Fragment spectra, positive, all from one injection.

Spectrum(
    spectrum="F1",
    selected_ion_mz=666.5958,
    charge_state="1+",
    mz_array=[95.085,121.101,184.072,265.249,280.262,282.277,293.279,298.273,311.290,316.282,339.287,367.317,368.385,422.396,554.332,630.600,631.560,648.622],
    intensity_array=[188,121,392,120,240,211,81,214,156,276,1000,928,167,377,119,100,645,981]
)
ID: Precursor ion composition C41H80NO5+; no structure assigned. Observed at 63.0 min.
Peak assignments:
  m/z 95.085 C7H11+
  m/z 121.101 C9H13+
  m/z 184.072 C9H12O4+•
  m/z 280.262 C18H34NO+
  m/z 282.277 C18H36NO+
  m/z 298.273 C18H36NO2+
  m/z 316.282 C18H38NO3+
  m/z 339.287 C21H39O3+
  m/z 367.317 C23H43O3+
  m/z 368.385 C24H50NO+
  m/z 422.396 C27H52NO2+
  m/z 631.560 C41H75O4+ (H2O + NH3 lost)

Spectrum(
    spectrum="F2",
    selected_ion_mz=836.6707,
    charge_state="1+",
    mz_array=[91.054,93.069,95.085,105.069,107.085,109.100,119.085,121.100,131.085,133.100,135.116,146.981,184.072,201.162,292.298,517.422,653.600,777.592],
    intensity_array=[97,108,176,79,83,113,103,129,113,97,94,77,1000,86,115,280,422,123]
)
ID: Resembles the [M+NH4]+ spectrum of TG 50:7 (m/z 838.6919); the precursor differs by -H2. (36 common, 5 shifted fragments) Likely C53H86O6, observed as [M+NH4]+. The scaffold is a hypothesis. Observed at 65.4 min.
Peak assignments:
  m/z 91.054 C7H7+
  m/z 93.069 C7H9+
  m/z 95.085 C7H11+
  m/z 105.069 C8H9+
  m/z 107.085 C8H11+
  m/z 109.100 C8H13+
  m/z 119.085 C9H11+
  m/z 121.100 C9H13+
  m/z 131.085 C10H11+
  m/z 133.100 C10H13+
  m/z 135.116 C10H15+
  m/z 184.072 C9H12O4+•
  m/z 201.162 C15H21+
  m/z 517.422 C33H57O4+
  m/z 653.600 C48H77+

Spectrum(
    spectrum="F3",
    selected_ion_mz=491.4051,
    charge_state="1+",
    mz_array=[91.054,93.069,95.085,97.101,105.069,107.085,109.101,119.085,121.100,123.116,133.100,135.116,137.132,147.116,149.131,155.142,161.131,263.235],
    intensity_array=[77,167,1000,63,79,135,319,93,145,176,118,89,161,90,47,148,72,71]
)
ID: Ion C31H55O4+, likely [M+H-H2O]+ of C31H56O5; structure open. Likely class: Glycerolipids. Observed at 65.8 min.
Peak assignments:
  m/z 91.054 C7H7+
  m/z 93.069 C7H9+
  m/z 95.085 C7H11+
  m/z 97.101 C7H13+
  m/z 105.069 C8H9+
  m/z 107.085 C8H11+
  m/z 109.101 C8H13+
  m/z 119.085 C9H11+
  m/z 121.100 C9H13+
  m/z 123.116 C9H15+
  m/z 133.100 C10H13+
  m/z 135.116 C10H15+
  m/z 137.132 C10H17+
  m/z 147.116 C11H15+
  m/z 149.131 C11H17+
  m/z 155.142 C10H19O+
  m/z 161.131 C12H17+
  m/z 263.235 C18H31O+

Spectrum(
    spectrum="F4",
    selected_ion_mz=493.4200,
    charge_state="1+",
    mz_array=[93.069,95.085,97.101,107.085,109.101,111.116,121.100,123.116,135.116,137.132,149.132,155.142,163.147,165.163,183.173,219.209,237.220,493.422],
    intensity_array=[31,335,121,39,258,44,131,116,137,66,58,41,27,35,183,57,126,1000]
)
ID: Ion formula C31H57O4+; adduct and structure open. Likely class: Glycerolipids. Possibly formed in the source. Observed at 65.5 min.
Peak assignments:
  m/z 93.069 C7H9+
  m/z 95.085 C7H11+
  m/z 97.101 C7H13+
  m/z 107.085 C8H11+
  m/z 109.101 C8H13+
  m/z 111.116 C8H15+
  m/z 121.100 C9H13+
  m/z 123.116 C9H15+
  m/z 135.116 C10H15+
  m/z 137.132 C10H17+
  m/z 149.132 C11H17+
  m/z 155.142 C10H19O+
  m/z 163.147 C12H19+
  m/z 165.163 C12H21+
  m/z 183.173 C12H23O+
  m/z 219.209 C16H27+
  m/z 237.220 C16H29O+
  m/z 493.422 C31H57O4+ precursor

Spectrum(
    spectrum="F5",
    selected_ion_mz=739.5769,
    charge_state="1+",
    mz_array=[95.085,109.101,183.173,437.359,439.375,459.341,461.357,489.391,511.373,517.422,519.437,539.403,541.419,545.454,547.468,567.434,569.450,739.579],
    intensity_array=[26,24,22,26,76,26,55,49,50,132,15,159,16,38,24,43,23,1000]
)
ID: Ion C45H80NaO6+, likely [M+Na]+ of C45H80O6; structure open. Likely class: Glycerolipids. Observed at 64.8 min.
Peak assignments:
  m/z 95.085 C7H11+
  m/z 109.101 C8H13+
  m/z 183.173 C12H23O+
  m/z 459.341 C27H48NaO4+
  m/z 461.357 C27H50NaO4+
  m/z 511.373 C31H52NaO4+
  m/z 539.403 C33H56NaO4+
  m/z 567.434 C35H60NaO4+
  m/z 739.579 C45H80NaO6+ precursor

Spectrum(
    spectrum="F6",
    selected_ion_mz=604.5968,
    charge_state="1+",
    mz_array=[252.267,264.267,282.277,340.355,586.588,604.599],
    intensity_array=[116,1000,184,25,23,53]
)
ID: Cer 18:1;O2/22:0, C40H79NO3, [M+H-H2O]+; ceramide by its class-specific fragments. Observed at 63.2 min.
Peak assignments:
  m/z 252.267 C17H34N+
  m/z 264.267 C18H34N+
  m/z 282.277 C18H36NO+
  m/z 604.599 C40H78NO2+ precursor

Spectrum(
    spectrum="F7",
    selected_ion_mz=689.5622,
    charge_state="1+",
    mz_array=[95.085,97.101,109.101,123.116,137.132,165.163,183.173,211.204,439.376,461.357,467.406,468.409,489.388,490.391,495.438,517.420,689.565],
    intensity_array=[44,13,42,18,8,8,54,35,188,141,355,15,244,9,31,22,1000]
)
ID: Best ion formula, uncertain: C41H78NaO6+. Observed at 65.3 min.
Peak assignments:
  m/z 95.085 C7H11+
  m/z 109.101 C8H13+
  m/z 123.116 C9H15+
  m/z 183.173 C12H23O+
  m/z 211.204 C14H27O+
  m/z 461.357 C27H50NaO4+
  m/z 489.388 C29H54NaO4+
  m/z 517.420 C31H58NaO4+
  m/z 689.565 C41H78NaO6+ precursor

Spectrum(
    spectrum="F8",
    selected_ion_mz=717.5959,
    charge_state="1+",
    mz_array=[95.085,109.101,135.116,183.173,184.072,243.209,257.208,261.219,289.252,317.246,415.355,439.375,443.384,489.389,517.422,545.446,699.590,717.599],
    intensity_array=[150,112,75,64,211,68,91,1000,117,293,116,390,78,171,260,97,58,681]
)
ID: Ion C45H81O6+, likely [M+H]+ of C45H80O6; structure open. Likely class: Glycerolipids. Observed at 64.9 min.
Peak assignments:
  m/z 95.085 C7H11+
  m/z 109.101 C8H13+
  m/z 135.116 C10H15+
  m/z 183.173 C12H23O+
  m/z 184.072 C9H12O4+•
  m/z 243.209 C18H27+
  m/z 257.208 C15H29O3+
  m/z 261.219 C18H29O+
  m/z 289.252 C20H33O+
  m/z 317.246 C21H33O2+
  m/z 415.355 C28H47O2+
  m/z 439.375 C27H51O4+
  m/z 443.384 C30H51O2+
  m/z 489.389 C31H53O4+
  m/z 517.422 C33H57O4+
  m/z 699.590 C45H79O5+ (H2O lost)
  m/z 717.599 C45H81O6+ precursor

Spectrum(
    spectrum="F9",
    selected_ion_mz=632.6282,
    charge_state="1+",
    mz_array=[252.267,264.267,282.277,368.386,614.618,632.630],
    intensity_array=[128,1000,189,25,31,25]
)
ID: ceramide; Cer 18:1;O2/24:0; C42H83NO3; [M+H-H2O]+. Observed at 64.8 min.
Peak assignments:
  m/z 252.267 C17H34N+
  m/z 264.267 C18H34N+
  m/z 282.277 C18H36NO+
  m/z 632.630 C42H82NO2+ precursor

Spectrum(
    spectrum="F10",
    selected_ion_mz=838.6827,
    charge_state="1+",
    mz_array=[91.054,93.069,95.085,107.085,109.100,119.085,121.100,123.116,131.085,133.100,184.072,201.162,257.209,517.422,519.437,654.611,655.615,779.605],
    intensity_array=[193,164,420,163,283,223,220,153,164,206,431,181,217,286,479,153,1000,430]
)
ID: Precursor ion composition C53H92NO6+; no structure assigned. Observed at 66.3 min.
Peak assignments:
  m/z 91.054 C7H7+
  m/z 93.069 C7H9+
  m/z 95.085 C7H11+
  m/z 107.085 C8H11+
  m/z 109.100 C8H13+
  m/z 119.085 C9H11+
  m/z 121.100 C9H13+
  m/z 123.116 C9H15+
  m/z 131.085 C10H11+
  m/z 133.100 C10H13+
  m/z 184.072 C9H12O4+•
  m/z 201.162 C15H21+
  m/z 257.209 C15H29O3+
  m/z 517.422 C33H57O4+
  m/z 519.437 C33H59O4+
  m/z 655.615 C48H79+

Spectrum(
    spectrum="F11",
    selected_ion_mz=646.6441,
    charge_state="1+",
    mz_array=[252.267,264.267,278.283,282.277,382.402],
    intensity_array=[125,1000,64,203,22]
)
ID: Ion formula C43H84NO2+; adduct and structure open. Likely class: Sphingolipids. Observed at 65.8 min.
Peak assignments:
  m/z 252.267 C17H34N+
  m/z 264.267 C18H34N+
  m/z 278.283 C19H36N+
  m/z 282.277 C18H36NO+

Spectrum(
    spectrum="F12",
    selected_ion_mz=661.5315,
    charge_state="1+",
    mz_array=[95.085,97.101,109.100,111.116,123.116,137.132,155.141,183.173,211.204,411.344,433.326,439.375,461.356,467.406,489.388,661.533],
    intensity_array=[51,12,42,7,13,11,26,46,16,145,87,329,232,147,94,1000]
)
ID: Best ion formula, uncertain: C39H74NaO6+. Observed at 63.7 min.
Peak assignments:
  m/z 95.085 C7H11+
  m/z 109.100 C8H13+
  m/z 155.141 C10H19O+
  m/z 183.173 C12H23O+
  m/z 211.204 C14H27O+
  m/z 433.326 C25H46NaO4+
  m/z 461.356 C27H50NaO4+
  m/z 489.388 C29H54NaO4+
  m/z 661.533 C39H74NaO6+ precursor

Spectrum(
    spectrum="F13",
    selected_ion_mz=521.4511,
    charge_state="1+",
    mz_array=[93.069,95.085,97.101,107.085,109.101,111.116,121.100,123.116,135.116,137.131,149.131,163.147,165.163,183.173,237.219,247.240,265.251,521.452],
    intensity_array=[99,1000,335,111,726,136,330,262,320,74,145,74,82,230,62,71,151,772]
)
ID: Ion formula C33H61O4+; adduct and structure open. Likely class: Glycerolipids. Observed at 65.5 min.
Peak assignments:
  m/z 93.069 C7H9+
  m/z 95.085 C7H11+
  m/z 97.101 C7H13+
  m/z 107.085 C8H11+
  m/z 109.101 C8H13+
  m/z 111.116 C8H15+
  m/z 121.100 C9H13+
  m/z 123.116 C9H15+
  m/z 135.116 C10H15+
  m/z 137.131 C10H17+
  m/z 149.131 C11H17+
  m/z 163.147 C12H19+
  m/z 165.163 C12H21+
  m/z 183.173 C12H23O+
  m/z 237.219 C16H29O+
  m/z 247.240 C18H31+
  m/z 265.251 C18H33O+
  m/z 521.452 C33H61O4+ precursor

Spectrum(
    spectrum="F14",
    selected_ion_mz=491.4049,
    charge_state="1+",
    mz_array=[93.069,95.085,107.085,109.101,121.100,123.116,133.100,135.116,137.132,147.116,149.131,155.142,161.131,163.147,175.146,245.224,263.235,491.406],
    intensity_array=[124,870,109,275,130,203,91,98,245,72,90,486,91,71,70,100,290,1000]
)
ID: Ion C31H55O4+, likely [M+H-H2O]+ of C31H56O5; structure open. Likely class: Glycerolipids. Observed at 64.3 min.
Peak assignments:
  m/z 93.069 C7H9+
  m/z 95.085 C7H11+
  m/z 107.085 C8H11+
  m/z 109.101 C8H13+
  m/z 121.100 C9H13+
  m/z 123.116 C9H15+
  m/z 133.100 C10H13+
  m/z 135.116 C10H15+
  m/z 137.132 C10H17+
  m/z 147.116 C11H15+
  m/z 149.131 C11H17+
  m/z 155.142 C10H19O+
  m/z 161.131 C12H17+
  m/z 163.147 C12H19+
  m/z 175.146 C13H19+
  m/z 245.224 C18H29+
  m/z 263.235 C18H31O+
  m/z 491.406 C31H55O4+ precursor

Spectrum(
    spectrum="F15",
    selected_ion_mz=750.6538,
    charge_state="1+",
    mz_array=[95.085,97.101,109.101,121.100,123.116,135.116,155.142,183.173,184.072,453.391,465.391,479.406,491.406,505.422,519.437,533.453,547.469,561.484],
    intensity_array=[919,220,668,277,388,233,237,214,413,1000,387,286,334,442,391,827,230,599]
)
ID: triacylglycerol; TG 43:2; C46H84O6; [M+NH4]+. Observed at 66.5 min.
Peak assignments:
  m/z 95.085 C7H11+
  m/z 97.101 C7H13+
  m/z 109.101 C8H13+
  m/z 121.100 C9H13+
  m/z 123.116 C9H15+
  m/z 135.116 C10H15+
  m/z 155.142 C10H19O+
  m/z 183.173 C12H23O+
  m/z 453.391 C28H53O4+
  m/z 465.391 C29H53O4+
  m/z 479.406 C30H55O4+
  m/z 491.406 C31H55O4+
  m/z 505.422 C32H57O4+
  m/z 519.437 C33H59O4+
  m/z 533.453 C34H61O4+
  m/z 547.469 C35H63O4+
  m/z 561.484 C36H65O4+

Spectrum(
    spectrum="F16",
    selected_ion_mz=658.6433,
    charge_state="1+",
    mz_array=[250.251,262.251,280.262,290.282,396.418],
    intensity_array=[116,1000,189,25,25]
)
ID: Ion formula C44H84NO2+; adduct and structure open. Likely class: Fatty Acyls. Observed at 65.5 min.
Peak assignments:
  m/z 250.251 C17H32N+
  m/z 262.251 C18H32N+
  m/z 280.262 C18H34NO+

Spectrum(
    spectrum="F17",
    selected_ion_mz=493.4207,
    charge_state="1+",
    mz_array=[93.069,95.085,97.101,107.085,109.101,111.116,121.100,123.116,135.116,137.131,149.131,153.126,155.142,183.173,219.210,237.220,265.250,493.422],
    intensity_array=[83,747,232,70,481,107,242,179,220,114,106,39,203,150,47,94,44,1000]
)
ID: Ion formula C31H57O4+; adduct and structure open. Likely class: Glycerolipids. Observed at 64.0 min.
Peak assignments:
  m/z 93.069 C7H9+
  m/z 95.085 C7H11+
  m/z 97.101 C7H13+
  m/z 107.085 C8H11+
  m/z 109.101 C8H13+
  m/z 111.116 C8H15+
  m/z 121.100 C9H13+
  m/z 123.116 C9H15+
  m/z 135.116 C10H15+
  m/z 137.131 C10H17+
  m/z 149.131 C11H17+
  m/z 153.126 C10H17O+
  m/z 155.142 C10H19O+
  m/z 183.173 C12H23O+
  m/z 219.210 C16H27+
  m/z 237.220 C16H29O+
  m/z 265.250 C18H33O+
  m/z 493.422 C31H57O4+ precursor

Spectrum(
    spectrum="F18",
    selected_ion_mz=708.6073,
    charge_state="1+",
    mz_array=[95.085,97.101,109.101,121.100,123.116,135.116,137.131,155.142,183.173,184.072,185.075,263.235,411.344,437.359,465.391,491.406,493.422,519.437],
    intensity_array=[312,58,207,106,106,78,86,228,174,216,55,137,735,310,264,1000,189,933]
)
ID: Lipid: TG 40:2 (C43H78O6, [M+NH4]+). Observed at 64.2 min.
Peak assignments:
  m/z 95.085 C7H11+
  m/z 97.101 C7H13+
  m/z 109.101 C8H13+
  m/z 121.100 C9H13+
  m/z 123.116 C9H15+
  m/z 135.116 C10H15+
  m/z 137.131 C10H17+
  m/z 155.142 C10H19O+
  m/z 183.173 C12H23O+
  m/z 263.235 C18H31O+
  m/z 411.344 C25H47O4+
  m/z 437.359 C27H49O4+
  m/z 465.391 C29H53O4+
  m/z 491.406 C31H55O4+
  m/z 493.422 C31H57O4+
  m/z 519.437 C33H59O4+

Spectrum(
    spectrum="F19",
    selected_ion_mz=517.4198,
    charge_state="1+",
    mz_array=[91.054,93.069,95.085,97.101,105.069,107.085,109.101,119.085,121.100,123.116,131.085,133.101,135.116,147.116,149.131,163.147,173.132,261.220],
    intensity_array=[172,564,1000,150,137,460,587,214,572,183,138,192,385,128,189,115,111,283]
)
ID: Ion formula C33H57O4+; adduct and structure open. Likely class: Glycerolipids. Observed at 64.8 min.
Peak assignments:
  m/z 91.054 C7H7+
  m/z 93.069 C7H9+
  m/z 95.085 C7H11+
  m/z 97.101 C7H13+
  m/z 105.069 C8H9+
  m/z 107.085 C8H11+
  m/z 109.101 C8H13+
  m/z 119.085 C9H11+
  m/z 121.100 C9H13+
  m/z 123.116 C9H15+
  m/z 131.085 C10H11+
  m/z 133.101 C10H13+
  m/z 135.116 C10H15+
  m/z 147.116 C11H15+
  m/z 149.131 C11H17+
  m/z 163.147 C12H19+
  m/z 173.132 C13H17+
  m/z 261.220 C18H29O+

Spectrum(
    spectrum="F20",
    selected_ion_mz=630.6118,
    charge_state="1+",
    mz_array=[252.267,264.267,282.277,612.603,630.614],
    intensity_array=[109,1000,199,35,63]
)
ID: Level 3: Cer 18:1;O2/24:1 | C42H81NO3 | [M+H-H2O]+. Observed at 63.1 min.
Peak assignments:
  m/z 252.267 C17H34N+
  m/z 264.267 C18H34N+
  m/z 282.277 C18H36NO+
  m/z 630.614 C42H80NO2+ precursor

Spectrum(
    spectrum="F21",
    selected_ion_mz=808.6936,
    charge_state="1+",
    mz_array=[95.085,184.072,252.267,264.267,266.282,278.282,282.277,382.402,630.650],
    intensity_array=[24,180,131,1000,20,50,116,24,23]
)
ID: Ion C49H94NO7+, likely [M+H-H2O]+ of C49H95NO8; structure open. Observed at 63.9 min.
Peak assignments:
  m/z 184.072 C9H12O4+•
  m/z 252.267 C17H34N+
  m/z 264.267 C18H34N+
  m/z 278.282 C19H36N+
  m/z 282.277 C18H36NO+

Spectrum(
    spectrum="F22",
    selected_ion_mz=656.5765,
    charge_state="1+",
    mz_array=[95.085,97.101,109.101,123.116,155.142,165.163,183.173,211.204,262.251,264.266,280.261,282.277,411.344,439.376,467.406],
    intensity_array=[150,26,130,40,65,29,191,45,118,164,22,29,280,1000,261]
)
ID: [M+NH4]+ of TG 36:0, C39H74O6 (rule-based lipid annotation). Observed at 63.6 min.
Peak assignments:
  m/z 95.085 C7H11+
  m/z 109.101 C8H13+
  m/z 155.142 C10H19O+
  m/z 183.173 C12H23O+
  m/z 211.204 C14H27O+
  m/z 262.251 C18H32N+
  m/z 264.266 C18H34N+
  m/z 411.344 C25H47O4+
  m/z 439.376 C27H51O4+
  m/z 467.406 C29H55O4+

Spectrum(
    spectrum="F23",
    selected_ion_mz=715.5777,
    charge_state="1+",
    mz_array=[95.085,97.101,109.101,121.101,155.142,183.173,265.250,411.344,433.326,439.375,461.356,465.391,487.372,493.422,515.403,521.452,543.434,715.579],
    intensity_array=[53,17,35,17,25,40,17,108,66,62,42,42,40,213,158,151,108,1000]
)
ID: Ion C43H80NaO6+, likely [M+Na]+ of C43H80O6; structure open. Likely class: Glycerolipids. Observed at 65.6 min.
Peak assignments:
  m/z 95.085 C7H11+
  m/z 97.101 C7H13+
  m/z 109.101 C8H13+
  m/z 121.101 C9H13+
  m/z 155.142 C10H19O+
  m/z 183.173 C12H23O+
  m/z 265.250 C18H33O+
  m/z 433.326 C25H46NaO4+
  m/z 461.356 C27H50NaO4+
  m/z 487.372 C29H52NaO4+
  m/z 515.403 C31H56NaO4+
  m/z 543.434 C33H60NaO4+
  m/z 715.579 C43H80NaO6+ precursor

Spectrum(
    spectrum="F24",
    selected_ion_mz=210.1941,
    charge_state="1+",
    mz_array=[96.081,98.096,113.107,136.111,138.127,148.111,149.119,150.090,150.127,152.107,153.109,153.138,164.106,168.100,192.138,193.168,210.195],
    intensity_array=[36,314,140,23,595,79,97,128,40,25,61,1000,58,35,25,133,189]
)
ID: Ion C12H24N3+, likely [M+H]+ of C12H23N3; structure open. Observed at 66.5 min.
Peak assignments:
  m/z 98.096 C6H12N+
  m/z 113.107 C6H13N2+ (C6H11N lost)
  m/z 138.127 C9H16N+ (C3H8N2 lost)
  m/z 153.138 C9H17N2+ (C3H7N lost)
  m/z 193.168 C12H21N2+ (NH3 lost)
  m/z 210.195 C12H24N3+ precursor

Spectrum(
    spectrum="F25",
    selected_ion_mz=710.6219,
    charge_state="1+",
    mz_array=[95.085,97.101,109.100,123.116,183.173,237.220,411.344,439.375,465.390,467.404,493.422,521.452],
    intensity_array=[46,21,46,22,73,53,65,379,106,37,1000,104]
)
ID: triacylglycerol; TG 40:1; C43H80O6; [M+NH4]+. Observed at 65.4 min.
Peak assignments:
  m/z 95.085 C7H11+
  m/z 109.100 C8H13+
  m/z 183.173 C12H23O+
  m/z 237.220 C16H29O+
  m/z 411.344 C25H47O4+
  m/z 439.375 C27H51O4+
  m/z 465.390 C29H53O4+
  m/z 493.422 C31H57O4+
  m/z 521.452 C33H61O4+

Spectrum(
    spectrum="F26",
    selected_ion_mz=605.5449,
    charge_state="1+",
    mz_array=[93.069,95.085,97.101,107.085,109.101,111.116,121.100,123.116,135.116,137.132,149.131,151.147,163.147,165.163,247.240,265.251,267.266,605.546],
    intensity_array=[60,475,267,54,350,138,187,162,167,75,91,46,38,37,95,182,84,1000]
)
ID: Ion C39H73O4+, likely [M+H-H2O]+ of C39H74O5; structure open. Likely class: Glycerolipids. Observed at 63.0 min.
Peak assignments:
  m/z 93.069 C7H9+
  m/z 95.085 C7H11+
  m/z 97.101 C7H13+
  m/z 107.085 C8H11+
  m/z 109.101 C8H13+
  m/z 111.116 C8H15+
  m/z 121.100 C9H13+
  m/z 123.116 C9H15+
  m/z 135.116 C10H15+
  m/z 137.132 C10H17+
  m/z 149.131 C11H17+
  m/z 151.147 C11H19+
  m/z 163.147 C12H19+
  m/z 165.163 C12H21+
  m/z 247.240 C18H31+
  m/z 265.251 C18H33O+
  m/z 267.266 C18H35O+
  m/z 605.546 C39H73O4+ precursor

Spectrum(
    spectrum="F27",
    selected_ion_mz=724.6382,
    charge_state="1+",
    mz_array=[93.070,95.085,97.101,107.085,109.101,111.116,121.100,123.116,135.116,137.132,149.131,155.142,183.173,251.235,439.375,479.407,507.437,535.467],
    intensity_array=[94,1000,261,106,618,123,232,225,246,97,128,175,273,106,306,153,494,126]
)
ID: triacylglycerol; TG 41:1; C44H82O6; [M+NH4]+. Only the total of carbons and double bonds is known. Observed at 66.2 min.
Peak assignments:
  m/z 93.070 C7H9+
  m/z 95.085 C7H11+
  m/z 97.101 C7H13+
  m/z 107.085 C8H11+
  m/z 109.101 C8H13+
  m/z 111.116 C8H15+
  m/z 121.100 C9H13+
  m/z 123.116 C9H15+
  m/z 135.116 C10H15+
  m/z 137.132 C10H17+
  m/z 149.131 C11H17+
  m/z 155.142 C10H19O+
  m/z 183.173 C12H23O+
  m/z 251.235 C17H31O+
  m/z 439.375 C27H51O4+
  m/z 479.407 C30H55O4+
  m/z 507.437 C32H59O4+
  m/z 535.467 C34H63O4+

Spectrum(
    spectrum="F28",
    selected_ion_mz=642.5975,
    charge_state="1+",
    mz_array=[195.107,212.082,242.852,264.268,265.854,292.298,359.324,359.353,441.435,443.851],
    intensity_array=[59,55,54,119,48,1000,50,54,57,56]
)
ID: Ion formula C39H80NO5+; adduct and structure open. Likely class: Sphingolipids. Observed at 64.6 min.
Peak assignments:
  m/z 264.268 C18H34N+
  m/z 292.298 C20H38N+

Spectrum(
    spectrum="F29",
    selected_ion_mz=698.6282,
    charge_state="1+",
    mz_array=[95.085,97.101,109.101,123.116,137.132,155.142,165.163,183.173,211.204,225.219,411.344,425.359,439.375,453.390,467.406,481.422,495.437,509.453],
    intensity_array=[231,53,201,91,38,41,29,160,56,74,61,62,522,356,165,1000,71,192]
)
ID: Best ion formula, uncertain: C42H84NO6+. Observed at 66.1 min.
Peak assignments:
  m/z 95.085 C7H11+
  m/z 97.101 C7H13+
  m/z 109.101 C8H13+
  m/z 123.116 C9H15+
  m/z 155.142 C10H19O+
  m/z 183.173 C12H23O+
  m/z 211.204 C14H27O+
  m/z 225.219 C15H29O+
  m/z 411.344 C25H47O4+
  m/z 425.359 C26H49O4+
  m/z 439.375 C27H51O4+
  m/z 453.390 C28H53O4+
  m/z 467.406 C29H55O4+
  m/z 481.422 C30H57O4+
  m/z 495.437 C31H59O4+
  m/z 509.453 C32H61O4+

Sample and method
Organism: Mus musculus
Study design: Lipidomics of mouse lungs during normal postnatal development, comparing post-natal day 7, day 14 and adult animals. Lipid fractions from a modified Folch extraction were analysed by LC-MS/MS.
Strain: C57BL/6J
Method: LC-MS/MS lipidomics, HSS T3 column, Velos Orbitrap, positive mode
Material: lung
Data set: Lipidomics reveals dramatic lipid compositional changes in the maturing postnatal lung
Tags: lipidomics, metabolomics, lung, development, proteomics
